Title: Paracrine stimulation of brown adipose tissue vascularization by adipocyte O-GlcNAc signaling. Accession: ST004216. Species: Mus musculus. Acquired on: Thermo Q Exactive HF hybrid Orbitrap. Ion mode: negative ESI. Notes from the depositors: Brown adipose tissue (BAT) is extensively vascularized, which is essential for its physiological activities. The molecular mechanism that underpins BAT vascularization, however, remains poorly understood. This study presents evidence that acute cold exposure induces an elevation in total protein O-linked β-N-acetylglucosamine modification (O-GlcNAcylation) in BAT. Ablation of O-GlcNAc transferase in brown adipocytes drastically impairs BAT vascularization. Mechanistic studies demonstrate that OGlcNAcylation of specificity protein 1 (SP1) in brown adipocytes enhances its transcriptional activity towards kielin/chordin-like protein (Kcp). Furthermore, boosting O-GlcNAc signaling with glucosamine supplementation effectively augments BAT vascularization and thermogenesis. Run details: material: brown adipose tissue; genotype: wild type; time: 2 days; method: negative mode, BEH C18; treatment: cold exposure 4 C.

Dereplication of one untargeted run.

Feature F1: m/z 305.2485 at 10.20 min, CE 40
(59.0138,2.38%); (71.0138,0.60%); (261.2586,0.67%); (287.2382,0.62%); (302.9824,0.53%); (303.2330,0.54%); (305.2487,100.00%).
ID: Ion formula C20H33O2-; adduct and structure open. Class: Fatty Acyls. Estimated probability 1.00.
Peaks:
305.2487 precursor
287.2382 C20H31O- (loss of H2O)
261.2586 C19H33- (loss of CO2)
71.0138 C3H3O2-
59.0138 C2H3O2-

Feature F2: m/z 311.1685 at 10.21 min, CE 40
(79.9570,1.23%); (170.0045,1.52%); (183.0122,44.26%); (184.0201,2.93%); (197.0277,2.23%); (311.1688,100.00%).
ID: Likely formula C17H28O3S ([M-H]-, ion C17H27O3S-). Class: Benzene and substituted derivatives. Estimated probability 0.99.
Peaks:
311.1688 precursor
197.0277 C9H9O3S- (loss of C8H18)
183.0122 C8H7O3S- (loss of C9H20)
Structure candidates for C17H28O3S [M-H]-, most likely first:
4-undecan-3-ylbenzenesulfonic acid, CCCCCCCCC(CC)c1ccc(S(=O)(=O)O)cc1 (0.13)
4-undecan-6-ylbenzenesulfonic acid, CCCCCC(CCCCC)c1ccc(S(=O)(=O)O)cc1 (0.11)
C11-LAS, CCCCCCC(CCCC)c1ccc(S(=O)(=O)O)cc1 (0.07)
4-undecan-2-ylbenzenesulfonic acid, CCCCCCCCCC(C)c1ccc(S(=O)(=O)O)cc1 (0.07)
other (0.62)

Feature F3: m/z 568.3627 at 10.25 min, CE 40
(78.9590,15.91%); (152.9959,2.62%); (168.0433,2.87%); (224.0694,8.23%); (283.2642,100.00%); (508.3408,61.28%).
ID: Fragments are those of a lysophosphatidylcholine. Mass fits LPC 18:0, C26H54NO7P, as [M+HCOO]-. The spectrum gives chain length, not branching or attachment site.
Peaks:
508.3408 C25H51NO7P- (loss of C2H4O2)
283.2642 C18H35O2-
224.0694 C7H15NO5P-
78.9590 O3P-

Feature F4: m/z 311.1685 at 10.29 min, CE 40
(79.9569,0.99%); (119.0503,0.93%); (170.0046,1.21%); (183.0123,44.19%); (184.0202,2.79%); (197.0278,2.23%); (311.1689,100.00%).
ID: Likely formula C17H28O3S ([M-H]-, ion C17H27O3S-). Class: Benzene and substituted derivatives. Estimated probability 0.99.
Peaks:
311.1689 precursor
197.0278 C9H9O3S- (loss of C8H18)
183.0123 C8H7O3S- (loss of C9H20)
Structure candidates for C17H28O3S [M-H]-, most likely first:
4-undecan-3-ylbenzenesulfonic acid, CCCCCCCCC(CC)c1ccc(S(=O)(=O)O)cc1 (0.13)
4-undecan-6-ylbenzenesulfonic acid, CCCCCC(CCCCC)c1ccc(S(=O)(=O)O)cc1 (0.11)
C11-LAS, CCCCCCC(CCCC)c1ccc(S(=O)(=O)O)cc1 (0.07)
4-undecan-2-ylbenzenesulfonic acid, CCCCCCCCCC(C)c1ccc(S(=O)(=O)O)cc1 (0.07)
other (0.62)

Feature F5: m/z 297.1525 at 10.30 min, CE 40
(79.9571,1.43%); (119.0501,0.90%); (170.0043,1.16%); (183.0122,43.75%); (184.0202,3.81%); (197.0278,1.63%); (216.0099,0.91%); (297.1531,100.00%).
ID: Likely formula C16H26O3S ([M-H]-, ion C16H25O3S-). Class: Benzene and substituted derivatives. Estimated probability 1.00.
Peaks:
297.1531 precursor
183.0122 C8H7O3S- (loss of C8H18)
Structure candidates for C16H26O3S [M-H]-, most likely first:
4-decan-3-ylbenzenesulfonic acid, CCCCCCCC(CC)c1ccc(S(=O)(=O)O)cc1 (0.09)
4-decan-2-ylbenzenesulfonic acid, CCCCCCCCC(C)c1ccc(S(=O)(=O)O)cc1 (0.07)
4-decylbenzenesulfonic acid, CCCCCCCCCCc1ccc(S(=O)(=O)O)cc1 (0.05)
4-decan-5-ylbenzenesulfonic acid, CCCCCC(CCCC)c1ccc(S(=O)(=O)O)cc1 (0.04)
C10-LAS, CCCCCCC(CCC)c1ccc(S(=O)(=O)O)cc1 (0.04)
other (0.71)

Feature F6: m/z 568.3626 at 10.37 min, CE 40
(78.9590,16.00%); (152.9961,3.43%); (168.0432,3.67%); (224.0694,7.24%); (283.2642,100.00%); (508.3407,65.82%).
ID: [M+HCOO]- of LPC 18:0, C26H54NO7P (rule-based lipid annotation).
Peaks:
508.3407 C25H51NO7P- (loss of C2H4O2)
283.2642 C18H35O2-
224.0694 C7H15NO5P-
78.9590 O3P-

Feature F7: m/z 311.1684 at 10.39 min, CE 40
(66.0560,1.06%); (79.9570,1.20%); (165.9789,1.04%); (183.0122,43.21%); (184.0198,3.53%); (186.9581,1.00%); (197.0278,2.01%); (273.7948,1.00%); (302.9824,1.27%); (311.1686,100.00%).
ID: Likely formula C17H28O3S ([M-H]-, ion C17H27O3S-). Class: Benzene and substituted derivatives. Estimated probability 0.98.
Peaks:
311.1686 precursor
197.0278 C9H9O3S- (loss of C8H18)
183.0122 C8H7O3S- (loss of C9H20)
Structure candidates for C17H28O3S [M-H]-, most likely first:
4-undecan-3-ylbenzenesulfonic acid, CCCCCCCCC(CC)c1ccc(S(=O)(=O)O)cc1 (0.13)
4-undecan-6-ylbenzenesulfonic acid, CCCCCC(CCCCC)c1ccc(S(=O)(=O)O)cc1 (0.11)
C11-LAS, CCCCCCC(CCCC)c1ccc(S(=O)(=O)O)cc1 (0.07)
4-undecan-2-ylbenzenesulfonic acid, CCCCCCCCCC(C)c1ccc(S(=O)(=O)O)cc1 (0.07)
other (0.62)

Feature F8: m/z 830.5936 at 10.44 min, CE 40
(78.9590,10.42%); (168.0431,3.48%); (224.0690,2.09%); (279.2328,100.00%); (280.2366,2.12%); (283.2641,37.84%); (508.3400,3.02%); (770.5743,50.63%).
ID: Level 3: PC 18:0_18:2 | C44H84NO8P | [M+HCOO]-.
Peaks:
283.2641 C18H35O2-
279.2328 C18H31O2-
78.9590 O3P-

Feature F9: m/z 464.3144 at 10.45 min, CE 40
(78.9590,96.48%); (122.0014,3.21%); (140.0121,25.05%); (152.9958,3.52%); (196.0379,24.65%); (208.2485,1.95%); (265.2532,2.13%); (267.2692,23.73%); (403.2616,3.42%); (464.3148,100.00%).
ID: Ion formula C23H47NO6P-; adduct and structure open. Class: Glycerophospholipids. Estimated probability 1.00.
Peaks:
464.3148 precursor
267.2692 C18H35O- (loss of C5H12NO5P)
196.0379 C5H11NO5P-
140.0121 C2H7NO4P-
78.9590 O3P-

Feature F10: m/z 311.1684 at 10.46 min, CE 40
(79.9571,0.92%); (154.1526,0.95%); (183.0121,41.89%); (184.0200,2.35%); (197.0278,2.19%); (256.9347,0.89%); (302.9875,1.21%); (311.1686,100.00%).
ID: Likely formula C17H28O3S ([M-H]-, ion C17H27O3S-). Class: Benzene and substituted derivatives. Estimated probability 0.99.
Peaks:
311.1686 precursor
197.0278 C9H9O3S- (loss of C8H18)
183.0121 C8H7O3S- (loss of C9H20)
Structure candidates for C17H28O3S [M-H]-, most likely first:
4-undecan-3-ylbenzenesulfonic acid, CCCCCCCCC(CC)c1ccc(S(=O)(=O)O)cc1 (0.13)
4-undecan-6-ylbenzenesulfonic acid, CCCCCC(CCCCC)c1ccc(S(=O)(=O)O)cc1 (0.11)
C11-LAS, CCCCCCC(CCCC)c1ccc(S(=O)(=O)O)cc1 (0.07)
4-undecan-2-ylbenzenesulfonic acid, CCCCCCCCCC(C)c1ccc(S(=O)(=O)O)cc1 (0.07)
other (0.62)

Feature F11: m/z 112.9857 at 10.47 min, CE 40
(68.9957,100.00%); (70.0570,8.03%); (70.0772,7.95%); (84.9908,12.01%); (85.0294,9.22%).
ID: Likely formula C2HF3O2 ([M-H]-, ion C2F3O2-). Class: Carboxylic acids and derivatives. Estimated probability 0.99.
Peaks:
84.9908 CF3O- (loss of CO)
68.9957 CF3- (loss of CO2)
Structure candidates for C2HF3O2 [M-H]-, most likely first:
Trifluoroacetic acid, O=C(O)C(F)(F)F (0.58)
other (0.42)

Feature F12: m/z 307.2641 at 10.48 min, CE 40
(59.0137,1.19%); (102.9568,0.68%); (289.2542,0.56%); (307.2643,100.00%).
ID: Ion formula C20H35O2-; adduct and structure open. Estimated probability 0.98.
Peaks:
307.2643 precursor
289.2542 C20H33O- (loss of H2O)
59.0137 C2H3O2-

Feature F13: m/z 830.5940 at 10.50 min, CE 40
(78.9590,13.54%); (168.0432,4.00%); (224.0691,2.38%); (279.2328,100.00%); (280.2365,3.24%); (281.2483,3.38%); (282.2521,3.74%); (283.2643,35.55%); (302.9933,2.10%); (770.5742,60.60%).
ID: phosphatidylcholine; PC 18:0_18:2; C44H84NO8P; [M+HCOO]-.
Peaks:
770.5742 C43H81NO8P- (loss of C2H4O2)
283.2643 C18H35O2-
279.2328 C18H31O2-
78.9590 O3P-

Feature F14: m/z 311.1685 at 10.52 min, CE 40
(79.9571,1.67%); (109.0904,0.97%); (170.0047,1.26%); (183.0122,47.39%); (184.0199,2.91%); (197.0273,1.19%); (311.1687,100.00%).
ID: Likely formula C17H28O3S ([M-H]-, ion C17H27O3S-). Class: Benzene and substituted derivatives. Estimated probability 0.99.
Peaks:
311.1687 precursor
183.0122 C8H7O3S- (loss of C9H20)
Structure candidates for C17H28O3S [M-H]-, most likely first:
4-undecan-3-ylbenzenesulfonic acid, CCCCCCCCC(CC)c1ccc(S(=O)(=O)O)cc1 (0.13)
4-undecan-6-ylbenzenesulfonic acid, CCCCCC(CCCCC)c1ccc(S(=O)(=O)O)cc1 (0.11)
C11-LAS, CCCCCCC(CCCC)c1ccc(S(=O)(=O)O)cc1 (0.07)
4-undecan-2-ylbenzenesulfonic acid, CCCCCCCCCC(C)c1ccc(S(=O)(=O)O)cc1 (0.07)
other (0.62)

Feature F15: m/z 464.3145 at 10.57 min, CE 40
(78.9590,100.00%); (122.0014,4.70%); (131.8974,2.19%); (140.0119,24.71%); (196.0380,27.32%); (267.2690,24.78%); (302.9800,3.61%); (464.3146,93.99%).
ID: Ion formula C23H47NO6P-; adduct and structure open. Class: Glycerophospholipids. Estimated probability 1.00.
Peaks:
464.3146 precursor
267.2690 C18H35O- (loss of C5H12NO5P)
196.0380 C5H11NO5P-
140.0119 C2H7NO4P-
122.0014 C2H5NO3P-
78.9590 O3P-

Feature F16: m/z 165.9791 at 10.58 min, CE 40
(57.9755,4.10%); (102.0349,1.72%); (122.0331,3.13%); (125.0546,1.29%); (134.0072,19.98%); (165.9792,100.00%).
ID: C7H5NS2, seen as [M-H]-; assigned to 2-Mercaptobenzothiazole, Sc1nc2ccccc2s1. Class: Benzothiazoles. Estimated probability 0.93.
Peaks:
165.9792 precursor
134.0072 C7H4NS- (loss of S)
102.0349 C7H4N- (loss of S2)
57.9755 CNS- (loss of C6H4S)
Structure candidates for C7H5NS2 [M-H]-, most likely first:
2-Mercaptobenzothiazole, Sc1nc2ccccc2s1 (0.93)
other (0.07)

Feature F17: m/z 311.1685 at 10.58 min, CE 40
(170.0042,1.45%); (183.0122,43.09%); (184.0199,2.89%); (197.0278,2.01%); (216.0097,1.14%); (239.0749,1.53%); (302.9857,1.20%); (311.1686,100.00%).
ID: Likely formula C17H28O3S ([M-H]-, ion C17H27O3S-). Class: Benzene and substituted derivatives. Estimated probability 0.99.
Peaks:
311.1686 precursor
197.0278 C9H9O3S- (loss of C8H18)
183.0122 C8H7O3S- (loss of C9H20)
Structure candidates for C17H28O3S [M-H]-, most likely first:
4-undecan-3-ylbenzenesulfonic acid, CCCCCCCCC(CC)c1ccc(S(=O)(=O)O)cc1 (0.13)
4-undecan-6-ylbenzenesulfonic acid, CCCCCC(CCCCC)c1ccc(S(=O)(=O)O)cc1 (0.11)
C11-LAS, CCCCCCC(CCCC)c1ccc(S(=O)(=O)O)cc1 (0.07)
4-undecan-2-ylbenzenesulfonic acid, CCCCCCCCCC(C)c1ccc(S(=O)(=O)O)cc1 (0.07)
other (0.62)

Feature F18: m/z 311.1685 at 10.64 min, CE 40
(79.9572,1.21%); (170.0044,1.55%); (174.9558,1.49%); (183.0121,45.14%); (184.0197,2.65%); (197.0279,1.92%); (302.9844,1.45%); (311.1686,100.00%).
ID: Likely formula C17H28O3S ([M-H]-, ion C17H27O3S-). Class: Benzene and substituted derivatives. Estimated probability 0.99.
Peaks:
311.1686 precursor
197.0279 C9H9O3S- (loss of C8H18)
183.0121 C8H7O3S- (loss of C9H20)
Structure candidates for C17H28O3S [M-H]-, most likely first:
4-undecan-3-ylbenzenesulfonic acid, CCCCCCCCC(CC)c1ccc(S(=O)(=O)O)cc1 (0.13)
4-undecan-6-ylbenzenesulfonic acid, CCCCCC(CCCCC)c1ccc(S(=O)(=O)O)cc1 (0.11)
C11-LAS, CCCCCCC(CCCC)c1ccc(S(=O)(=O)O)cc1 (0.07)
4-undecan-2-ylbenzenesulfonic acid, CCCCCCCCCC(C)c1ccc(S(=O)(=O)O)cc1 (0.07)
other (0.62)

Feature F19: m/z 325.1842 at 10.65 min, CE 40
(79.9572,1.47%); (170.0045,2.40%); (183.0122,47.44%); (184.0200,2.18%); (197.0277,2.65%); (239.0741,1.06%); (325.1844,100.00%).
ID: Ion formula C18H29O3S-; adduct and structure open. Class: Benzene and substituted derivatives. Estimated probability 1.00.
Peaks:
325.1844 precursor
197.0277 C9H9O3S- (loss of C9H20)
183.0122 C8H7O3S- (loss of C10H22)

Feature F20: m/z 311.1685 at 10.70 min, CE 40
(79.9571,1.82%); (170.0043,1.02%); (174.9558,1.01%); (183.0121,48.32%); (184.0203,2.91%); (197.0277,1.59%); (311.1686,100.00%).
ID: Likely formula C17H28O3S ([M-H]-, ion C17H27O3S-). Class: Benzene and substituted derivatives. Estimated probability 0.99.
Peaks:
311.1686 precursor
183.0121 C8H7O3S- (loss of C9H20)
Structure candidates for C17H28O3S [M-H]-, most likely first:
4-undecan-3-ylbenzenesulfonic acid, CCCCCCCCC(CC)c1ccc(S(=O)(=O)O)cc1 (0.13)
4-undecan-6-ylbenzenesulfonic acid, CCCCCC(CCCCC)c1ccc(S(=O)(=O)O)cc1 (0.11)
C11-LAS, CCCCCCC(CCCC)c1ccc(S(=O)(=O)O)cc1 (0.07)
4-undecan-2-ylbenzenesulfonic acid, CCCCCCCCCC(C)c1ccc(S(=O)(=O)O)cc1 (0.07)
other (0.62)

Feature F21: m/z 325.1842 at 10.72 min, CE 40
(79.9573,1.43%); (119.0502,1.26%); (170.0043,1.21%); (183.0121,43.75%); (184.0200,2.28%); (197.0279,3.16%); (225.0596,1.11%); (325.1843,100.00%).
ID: Ion formula C18H29O3S-; adduct and structure open. Class: Benzene and substituted derivatives. Estimated probability 1.00.
Peaks:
325.1843 precursor
197.0279 C9H9O3S- (loss of C9H20)
183.0121 C8H7O3S- (loss of C10H22)

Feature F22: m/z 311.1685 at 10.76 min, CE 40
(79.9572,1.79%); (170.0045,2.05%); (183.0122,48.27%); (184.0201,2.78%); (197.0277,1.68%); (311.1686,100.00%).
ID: Likely formula C17H28O3S ([M-H]-, ion C17H27O3S-). Class: Benzene and substituted derivatives. Estimated probability 0.99.
Peaks:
311.1686 precursor
183.0122 C8H7O3S- (loss of C9H20)
Structure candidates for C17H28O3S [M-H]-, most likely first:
4-undecan-3-ylbenzenesulfonic acid, CCCCCCCCC(CC)c1ccc(S(=O)(=O)O)cc1 (0.13)
4-undecan-6-ylbenzenesulfonic acid, CCCCCC(CCCCC)c1ccc(S(=O)(=O)O)cc1 (0.11)
C11-LAS, CCCCCCC(CCCC)c1ccc(S(=O)(=O)O)cc1 (0.07)
4-undecan-2-ylbenzenesulfonic acid, CCCCCCCCCC(C)c1ccc(S(=O)(=O)O)cc1 (0.07)
other (0.62)

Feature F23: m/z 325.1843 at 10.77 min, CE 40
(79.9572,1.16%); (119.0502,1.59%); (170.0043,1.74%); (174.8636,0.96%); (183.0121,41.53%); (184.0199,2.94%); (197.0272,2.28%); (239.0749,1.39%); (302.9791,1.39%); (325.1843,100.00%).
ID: Ion formula C18H29O3S-; adduct and structure open. Class: Benzene and substituted derivatives. Estimated probability 1.00.
Peaks:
325.1843 precursor
197.0272 C9H9O3S- (loss of C9H20)
183.0121 C8H7O3S- (loss of C10H22)

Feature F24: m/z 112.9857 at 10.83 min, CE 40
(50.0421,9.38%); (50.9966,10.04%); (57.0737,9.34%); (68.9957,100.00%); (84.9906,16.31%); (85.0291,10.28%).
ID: Likely formula C2HF3O2 ([M-H]-, ion C2F3O2-). Class: Carboxylic acids and derivatives. Estimated probability 0.98.
Peaks:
84.9906 CF3O- (loss of CO)
68.9957 CF3- (loss of CO2)
Structure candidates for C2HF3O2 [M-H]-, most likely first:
Trifluoroacetic acid, O=C(O)C(F)(F)F (0.57)
other (0.43)

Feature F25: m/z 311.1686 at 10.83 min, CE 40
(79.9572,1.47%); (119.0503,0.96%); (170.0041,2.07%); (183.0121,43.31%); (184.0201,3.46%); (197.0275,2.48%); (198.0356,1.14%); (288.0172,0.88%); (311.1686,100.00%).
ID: Likely formula C17H28O3S ([M-H]-, ion C17H27O3S-). Class: Benzene and substituted derivatives. Estimated probability 0.99.
Peaks:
311.1686 precursor
197.0275 C9H9O3S- (loss of C8H18)
183.0121 C8H7O3S- (loss of C9H20)
Structure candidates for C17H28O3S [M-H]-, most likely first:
4-undecan-3-ylbenzenesulfonic acid, CCCCCCCCC(CC)c1ccc(S(=O)(=O)O)cc1 (0.13)
4-undecan-6-ylbenzenesulfonic acid, CCCCCC(CCCCC)c1ccc(S(=O)(=O)O)cc1 (0.11)
C11-LAS, CCCCCCC(CCCC)c1ccc(S(=O)(=O)O)cc1 (0.07)
4-undecan-2-ylbenzenesulfonic acid, CCCCCCCCCC(C)c1ccc(S(=O)(=O)O)cc1 (0.07)
other (0.62)

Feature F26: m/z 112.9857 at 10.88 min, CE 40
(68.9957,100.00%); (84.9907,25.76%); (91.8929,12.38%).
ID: Likely formula C2HF3O2 ([M-H]-, ion C2F3O2-). Estimated probability 0.98.
Peaks:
84.9907 CF3O- (loss of CO)
68.9957 CF3- (loss of CO2)
Structure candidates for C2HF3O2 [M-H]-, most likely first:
Trifluoroacetic acid, O=C(O)C(F)(F)F (0.41)
2,2-difluoro-2-hydroxyacetyl fluoride, O=C(F)C(O)(F)F (0.22)
other (0.37)

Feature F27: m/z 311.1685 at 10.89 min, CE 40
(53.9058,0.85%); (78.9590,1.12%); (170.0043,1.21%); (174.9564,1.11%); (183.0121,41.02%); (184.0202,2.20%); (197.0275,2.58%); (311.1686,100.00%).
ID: Likely formula C17H28O3S ([M-H]-, ion C17H27O3S-). Class: Benzene and substituted derivatives. Estimated probability 0.98.
Peaks:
311.1686 precursor
197.0275 C9H9O3S- (loss of C8H18)
183.0121 C8H7O3S- (loss of C9H20)
Structure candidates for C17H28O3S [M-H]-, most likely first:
4-undecan-3-ylbenzenesulfonic acid, CCCCCCCCC(CC)c1ccc(S(=O)(=O)O)cc1 (0.13)
4-undecan-6-ylbenzenesulfonic acid, CCCCCC(CCCCC)c1ccc(S(=O)(=O)O)cc1 (0.11)
C11-LAS, CCCCCCC(CCCC)c1ccc(S(=O)(=O)O)cc1 (0.07)
4-undecan-2-ylbenzenesulfonic acid, CCCCCCCCCC(C)c1ccc(S(=O)(=O)O)cc1 (0.07)
other (0.62)

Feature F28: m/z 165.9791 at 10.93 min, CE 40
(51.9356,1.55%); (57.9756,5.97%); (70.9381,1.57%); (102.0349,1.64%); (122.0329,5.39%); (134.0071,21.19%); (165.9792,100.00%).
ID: C7H5NS2, seen as [M-H]-; assigned to 2-Mercaptobenzothiazole, Sc1nc2ccccc2s1. Class: Benzothiazoles. Estimated probability 0.93.
Peaks:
165.9792 precursor
134.0071 C7H4NS- (loss of S)
102.0349 C7H4N- (loss of S2)
57.9756 CNS- (loss of C6H4S)
Structure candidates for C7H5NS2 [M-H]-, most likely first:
2-Mercaptobenzothiazole, Sc1nc2ccccc2s1 (0.93)
other (0.07)

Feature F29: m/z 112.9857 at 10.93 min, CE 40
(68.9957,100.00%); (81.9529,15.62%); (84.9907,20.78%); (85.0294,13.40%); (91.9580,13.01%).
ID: Likely formula C2HF3O2 ([M-H]-, ion C2F3O2-). Class: Carboxylic acids and derivatives. Estimated probability 0.98.
Peaks:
84.9907 CF3O- (loss of CO)
68.9957 CF3- (loss of CO2)
Structure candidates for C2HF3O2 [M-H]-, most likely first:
Trifluoroacetic acid, O=C(O)C(F)(F)F (0.57)
other (0.43)

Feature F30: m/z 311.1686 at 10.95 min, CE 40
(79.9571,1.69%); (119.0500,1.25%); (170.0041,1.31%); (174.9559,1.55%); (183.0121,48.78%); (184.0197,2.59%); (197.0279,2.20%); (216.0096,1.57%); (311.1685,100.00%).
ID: Likely formula C17H28O3S ([M-H]-, ion C17H27O3S-). Class: Benzene and substituted derivatives. Estimated probability 0.99.
Peaks:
311.1685 precursor
197.0279 C9H9O3S- (loss of C8H18)
183.0121 C8H7O3S- (loss of C9H20)
Structure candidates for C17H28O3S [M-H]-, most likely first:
4-undecan-3-ylbenzenesulfonic acid, CCCCCCCCC(CC)c1ccc(S(=O)(=O)O)cc1 (0.13)
4-undecan-6-ylbenzenesulfonic acid, CCCCCC(CCCCC)c1ccc(S(=O)(=O)O)cc1 (0.11)
C11-LAS, CCCCCCC(CCCC)c1ccc(S(=O)(=O)O)cc1 (0.07)
4-undecan-2-ylbenzenesulfonic acid, CCCCCCCCCC(C)c1ccc(S(=O)(=O)O)cc1 (0.07)
other (0.62)

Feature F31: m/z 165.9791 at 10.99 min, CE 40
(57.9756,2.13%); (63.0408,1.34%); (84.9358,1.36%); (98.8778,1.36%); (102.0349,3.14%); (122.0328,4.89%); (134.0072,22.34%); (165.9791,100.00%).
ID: C7H5NS2, seen as [M-H]-; assigned to 2-Mercaptobenzothiazole, Sc1nc2ccccc2s1. Class: Benzothiazoles. Estimated probability 0.93.
Peaks:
165.9791 precursor
134.0072 C7H4NS- (loss of S)
102.0349 C7H4N- (loss of S2)
57.9756 CNS- (loss of C6H4S)
Structure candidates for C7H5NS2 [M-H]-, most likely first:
2-Mercaptobenzothiazole, Sc1nc2ccccc2s1 (0.93)
other (0.07)

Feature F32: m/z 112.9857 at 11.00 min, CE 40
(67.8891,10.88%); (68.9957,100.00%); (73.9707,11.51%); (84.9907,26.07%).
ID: Likely formula C2HF3O2 ([M-H]-, ion C2F3O2-). Class: Carboxylic acids and derivatives. Estimated probability 0.99.
Peaks:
84.9907 CF3O- (loss of CO)
68.9957 CF3- (loss of CO2)
Structure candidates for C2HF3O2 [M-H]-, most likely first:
Trifluoroacetic acid, O=C(O)C(F)(F)F (0.41)
2,2-difluoro-2-hydroxyacetyl fluoride, O=C(F)C(O)(F)F (0.22)
other (0.37)

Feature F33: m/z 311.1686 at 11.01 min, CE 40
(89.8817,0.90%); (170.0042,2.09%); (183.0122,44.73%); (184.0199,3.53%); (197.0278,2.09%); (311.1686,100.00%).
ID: Likely formula C17H28O3S ([M-H]-, ion C17H27O3S-). Class: Benzene and substituted derivatives. Estimated probability 0.99.
Peaks:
311.1686 precursor
197.0278 C9H9O3S- (loss of C8H18)
183.0122 C8H7O3S- (loss of C9H20)
Structure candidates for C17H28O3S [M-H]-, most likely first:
4-undecan-3-ylbenzenesulfonic acid, CCCCCCCCC(CC)c1ccc(S(=O)(=O)O)cc1 (0.13)
4-undecan-6-ylbenzenesulfonic acid, CCCCCC(CCCCC)c1ccc(S(=O)(=O)O)cc1 (0.11)
C11-LAS, CCCCCCC(CCCC)c1ccc(S(=O)(=O)O)cc1 (0.07)
4-undecan-2-ylbenzenesulfonic acid, CCCCCCCCCC(C)c1ccc(S(=O)(=O)O)cc1 (0.07)
other (0.62)

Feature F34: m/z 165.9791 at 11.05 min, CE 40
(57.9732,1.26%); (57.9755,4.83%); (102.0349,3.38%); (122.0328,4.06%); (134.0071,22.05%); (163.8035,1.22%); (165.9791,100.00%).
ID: C7H5NS2, seen as [M-H]-; assigned to 2-Mercaptobenzothiazole, Sc1nc2ccccc2s1. Class: Benzothiazoles. Estimated probability 0.92.
Peaks:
165.9791 precursor
134.0071 C7H4NS- (loss of S)
102.0349 C7H4N- (loss of S2)
57.9755 CNS- (loss of C6H4S)
Structure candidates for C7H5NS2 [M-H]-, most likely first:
2-Mercaptobenzothiazole, Sc1nc2ccccc2s1 (0.92)
other (0.08)

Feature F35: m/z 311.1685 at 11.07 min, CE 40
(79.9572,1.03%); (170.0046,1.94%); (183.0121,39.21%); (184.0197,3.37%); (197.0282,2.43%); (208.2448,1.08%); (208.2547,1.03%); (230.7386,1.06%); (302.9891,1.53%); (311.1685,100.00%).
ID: Likely formula C17H28O3S ([M-H]-, ion C17H27O3S-). Class: Benzene and substituted derivatives. Estimated probability 0.98.
Peaks:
311.1685 precursor
197.0282 C9H9O3S- (loss of C8H18)
183.0121 C8H7O3S- (loss of C9H20)
Structure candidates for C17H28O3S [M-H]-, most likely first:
4-undecan-3-ylbenzenesulfonic acid, CCCCCCCCC(CC)c1ccc(S(=O)(=O)O)cc1 (0.13)
4-undecan-6-ylbenzenesulfonic acid, CCCCCC(CCCCC)c1ccc(S(=O)(=O)O)cc1 (0.11)
C11-LAS, CCCCCCC(CCCC)c1ccc(S(=O)(=O)O)cc1 (0.07)
4-undecan-2-ylbenzenesulfonic acid, CCCCCCCCCC(C)c1ccc(S(=O)(=O)O)cc1 (0.07)
other (0.62)

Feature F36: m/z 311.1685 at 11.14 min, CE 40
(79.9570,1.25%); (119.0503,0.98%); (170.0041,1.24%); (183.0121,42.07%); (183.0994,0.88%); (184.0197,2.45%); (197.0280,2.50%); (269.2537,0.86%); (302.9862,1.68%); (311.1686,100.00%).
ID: Likely formula C17H28O3S ([M-H]-, ion C17H27O3S-). Class: Benzene and substituted derivatives. Estimated probability 0.98.
Peaks:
311.1686 precursor
197.0280 C9H9O3S- (loss of C8H18)
183.0121 C8H7O3S- (loss of C9H20)
Structure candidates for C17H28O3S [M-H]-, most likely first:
4-undecan-3-ylbenzenesulfonic acid, CCCCCCCCC(CC)c1ccc(S(=O)(=O)O)cc1 (0.13)
4-undecan-6-ylbenzenesulfonic acid, CCCCCC(CCCCC)c1ccc(S(=O)(=O)O)cc1 (0.11)
C11-LAS, CCCCCCC(CCCC)c1ccc(S(=O)(=O)O)cc1 (0.07)
4-undecan-2-ylbenzenesulfonic acid, CCCCCCCCCC(C)c1ccc(S(=O)(=O)O)cc1 (0.07)
other (0.62)

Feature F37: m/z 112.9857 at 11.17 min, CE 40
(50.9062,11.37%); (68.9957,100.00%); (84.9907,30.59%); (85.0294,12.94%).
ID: Likely formula C2HF3O2 ([M-H]-, ion C2F3O2-). Class: Carboxylic acids and derivatives. Estimated probability 0.99.
Peaks:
84.9907 CF3O- (loss of CO)
68.9957 CF3- (loss of CO2)
Structure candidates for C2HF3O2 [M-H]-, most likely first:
Trifluoroacetic acid, O=C(O)C(F)(F)F (0.58)
other (0.42)

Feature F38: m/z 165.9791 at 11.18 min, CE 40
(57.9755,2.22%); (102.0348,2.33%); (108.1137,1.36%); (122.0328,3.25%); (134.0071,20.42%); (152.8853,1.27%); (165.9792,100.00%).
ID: C7H5NS2, seen as [M-H]-; assigned to 2-Mercaptobenzothiazole, Sc1nc2ccccc2s1. Class: Benzothiazoles. Estimated probability 0.93.
Peaks:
165.9792 precursor
134.0071 C7H4NS- (loss of S)
102.0348 C7H4N- (loss of S2)
57.9755 CNS- (loss of C6H4S)
Structure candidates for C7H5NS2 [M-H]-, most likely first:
2-Mercaptobenzothiazole, Sc1nc2ccccc2s1 (0.93)
other (0.07)
